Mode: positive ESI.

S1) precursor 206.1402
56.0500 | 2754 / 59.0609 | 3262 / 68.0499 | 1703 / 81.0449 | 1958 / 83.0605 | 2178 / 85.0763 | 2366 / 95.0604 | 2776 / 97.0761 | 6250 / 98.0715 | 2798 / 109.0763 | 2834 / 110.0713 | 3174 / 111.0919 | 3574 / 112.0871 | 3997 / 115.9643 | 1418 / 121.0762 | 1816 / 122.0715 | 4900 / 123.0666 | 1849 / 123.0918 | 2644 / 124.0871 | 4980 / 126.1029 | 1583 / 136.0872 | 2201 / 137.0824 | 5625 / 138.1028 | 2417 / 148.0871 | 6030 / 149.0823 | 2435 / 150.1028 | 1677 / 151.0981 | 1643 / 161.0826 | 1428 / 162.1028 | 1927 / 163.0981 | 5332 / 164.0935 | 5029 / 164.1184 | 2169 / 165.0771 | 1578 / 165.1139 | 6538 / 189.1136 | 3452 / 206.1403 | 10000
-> Tentative composition C10H16N5+. RT = 443 s

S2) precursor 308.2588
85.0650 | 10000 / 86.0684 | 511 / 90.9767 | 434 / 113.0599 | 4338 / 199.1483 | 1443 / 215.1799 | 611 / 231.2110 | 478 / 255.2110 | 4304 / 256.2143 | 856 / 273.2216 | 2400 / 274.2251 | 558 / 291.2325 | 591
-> C19H34NO2+; most likely C19H30O2 as [M+NH4]+. No structure assigned. RT = 349 s.
Chance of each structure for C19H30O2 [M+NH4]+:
- Androsterone, CC12CCC3C(CCC4CC(O)CCC43C)C1CCC2=O (0.11)
- 3-Hydroxyandrostan-16-one, CC12CCC3C(CCC4CC(O)CCC43C)C1CC(=O)C2 (0.11)
- not listed (0.78)

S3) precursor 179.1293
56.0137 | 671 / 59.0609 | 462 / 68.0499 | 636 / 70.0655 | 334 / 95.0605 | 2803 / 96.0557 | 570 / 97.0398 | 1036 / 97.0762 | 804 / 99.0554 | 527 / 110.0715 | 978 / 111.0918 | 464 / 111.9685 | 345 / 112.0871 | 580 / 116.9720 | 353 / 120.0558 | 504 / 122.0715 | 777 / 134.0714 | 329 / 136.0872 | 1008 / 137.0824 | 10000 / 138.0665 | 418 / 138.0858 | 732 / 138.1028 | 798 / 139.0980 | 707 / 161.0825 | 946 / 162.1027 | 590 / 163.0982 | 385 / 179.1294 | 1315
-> Composition C9H15N4+; not identified further. RT = 444 s

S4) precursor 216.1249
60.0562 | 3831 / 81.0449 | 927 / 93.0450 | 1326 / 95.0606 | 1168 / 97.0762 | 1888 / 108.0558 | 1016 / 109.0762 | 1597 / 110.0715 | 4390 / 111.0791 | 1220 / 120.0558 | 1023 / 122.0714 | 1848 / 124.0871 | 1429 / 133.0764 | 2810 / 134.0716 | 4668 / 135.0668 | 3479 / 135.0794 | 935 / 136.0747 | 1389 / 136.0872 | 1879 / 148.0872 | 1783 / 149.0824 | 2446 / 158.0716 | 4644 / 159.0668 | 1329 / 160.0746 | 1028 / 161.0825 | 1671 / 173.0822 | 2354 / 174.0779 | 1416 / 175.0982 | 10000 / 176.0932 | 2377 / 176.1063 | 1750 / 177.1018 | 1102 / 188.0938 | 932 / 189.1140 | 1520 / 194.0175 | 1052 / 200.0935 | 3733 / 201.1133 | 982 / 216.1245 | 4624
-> Tentative composition C11H14N5+. RT = 467 s

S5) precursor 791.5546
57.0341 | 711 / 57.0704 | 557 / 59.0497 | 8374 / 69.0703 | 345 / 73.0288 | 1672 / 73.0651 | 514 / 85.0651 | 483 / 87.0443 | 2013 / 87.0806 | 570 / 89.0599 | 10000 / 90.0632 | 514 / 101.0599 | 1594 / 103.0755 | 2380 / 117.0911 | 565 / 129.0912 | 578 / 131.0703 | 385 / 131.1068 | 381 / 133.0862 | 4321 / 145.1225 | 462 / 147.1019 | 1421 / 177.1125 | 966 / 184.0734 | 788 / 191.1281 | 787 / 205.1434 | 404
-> Composition C44H81NaO8P+; not identified further. This ion alone may not settle the call. RT = 405 s

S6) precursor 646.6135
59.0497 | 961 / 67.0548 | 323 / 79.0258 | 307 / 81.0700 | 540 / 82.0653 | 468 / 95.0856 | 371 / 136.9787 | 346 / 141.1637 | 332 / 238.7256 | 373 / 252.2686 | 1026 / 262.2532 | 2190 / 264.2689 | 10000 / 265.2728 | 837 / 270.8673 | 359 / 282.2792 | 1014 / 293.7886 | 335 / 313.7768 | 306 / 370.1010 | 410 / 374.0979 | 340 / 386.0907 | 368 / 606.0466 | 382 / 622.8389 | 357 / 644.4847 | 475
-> Cer 18:1;O2/24:2, C42H79NO3, [M+H]+; ceramide by its class-specific fragments. RT = 434 s

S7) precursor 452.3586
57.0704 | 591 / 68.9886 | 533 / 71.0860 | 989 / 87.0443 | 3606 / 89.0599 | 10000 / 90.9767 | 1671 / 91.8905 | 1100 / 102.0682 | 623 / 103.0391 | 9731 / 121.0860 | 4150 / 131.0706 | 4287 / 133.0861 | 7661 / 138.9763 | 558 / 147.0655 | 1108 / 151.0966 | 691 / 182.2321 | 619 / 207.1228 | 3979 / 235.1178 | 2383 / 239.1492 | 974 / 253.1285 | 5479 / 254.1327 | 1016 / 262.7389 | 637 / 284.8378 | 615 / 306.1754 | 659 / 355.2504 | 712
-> C23H50NO7+; most likely C23H46O7 as [M+NH4]+. No structure assigned. RT = 366 s.
Chance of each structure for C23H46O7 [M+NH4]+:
- CCCCCCCCCCCCCOCCOCCOCCOCCOCC(=O)O (0.30)
- CCCCCCCCCCCCCOC(=O)COCCOCCOCCOCCO (0.18)
- not listed (0.52)

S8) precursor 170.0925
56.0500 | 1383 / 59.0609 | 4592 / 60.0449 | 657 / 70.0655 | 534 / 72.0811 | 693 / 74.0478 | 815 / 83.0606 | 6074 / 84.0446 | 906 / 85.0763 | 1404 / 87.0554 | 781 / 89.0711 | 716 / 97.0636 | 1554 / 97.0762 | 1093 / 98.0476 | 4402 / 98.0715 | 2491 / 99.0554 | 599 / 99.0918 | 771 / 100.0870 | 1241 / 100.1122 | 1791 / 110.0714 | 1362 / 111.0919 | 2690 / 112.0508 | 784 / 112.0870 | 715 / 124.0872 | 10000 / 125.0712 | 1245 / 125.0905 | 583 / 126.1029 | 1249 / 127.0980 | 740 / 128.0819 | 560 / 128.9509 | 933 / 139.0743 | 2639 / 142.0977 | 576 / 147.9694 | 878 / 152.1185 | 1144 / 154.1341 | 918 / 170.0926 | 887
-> C7H12N3O2+; most likely C7H11N3O2 as [M+H]+. No structure assigned. RT = 482 s

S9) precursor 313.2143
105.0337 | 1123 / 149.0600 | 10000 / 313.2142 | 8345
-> Composition C19H30NaO2+; not identified further. This ion alone may not settle the call. RT = 347 s

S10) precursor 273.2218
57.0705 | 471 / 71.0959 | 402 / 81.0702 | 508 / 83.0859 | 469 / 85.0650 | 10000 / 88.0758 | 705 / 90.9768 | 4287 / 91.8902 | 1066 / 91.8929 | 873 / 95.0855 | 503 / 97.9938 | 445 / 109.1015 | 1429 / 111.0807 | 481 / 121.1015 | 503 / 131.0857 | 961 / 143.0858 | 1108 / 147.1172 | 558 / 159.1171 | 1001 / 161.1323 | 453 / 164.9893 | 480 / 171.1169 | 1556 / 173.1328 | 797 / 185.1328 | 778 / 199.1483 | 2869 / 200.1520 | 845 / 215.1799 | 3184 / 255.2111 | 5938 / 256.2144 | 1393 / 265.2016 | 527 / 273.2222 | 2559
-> Composition C19H29O+; not identified further. RT = 347 s

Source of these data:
Acquired on: Q Exactive
Sample: method: C18 positive mode DDA Q Exactive; run type: blank
Study: Maternal Infant Mouse Antibiotics
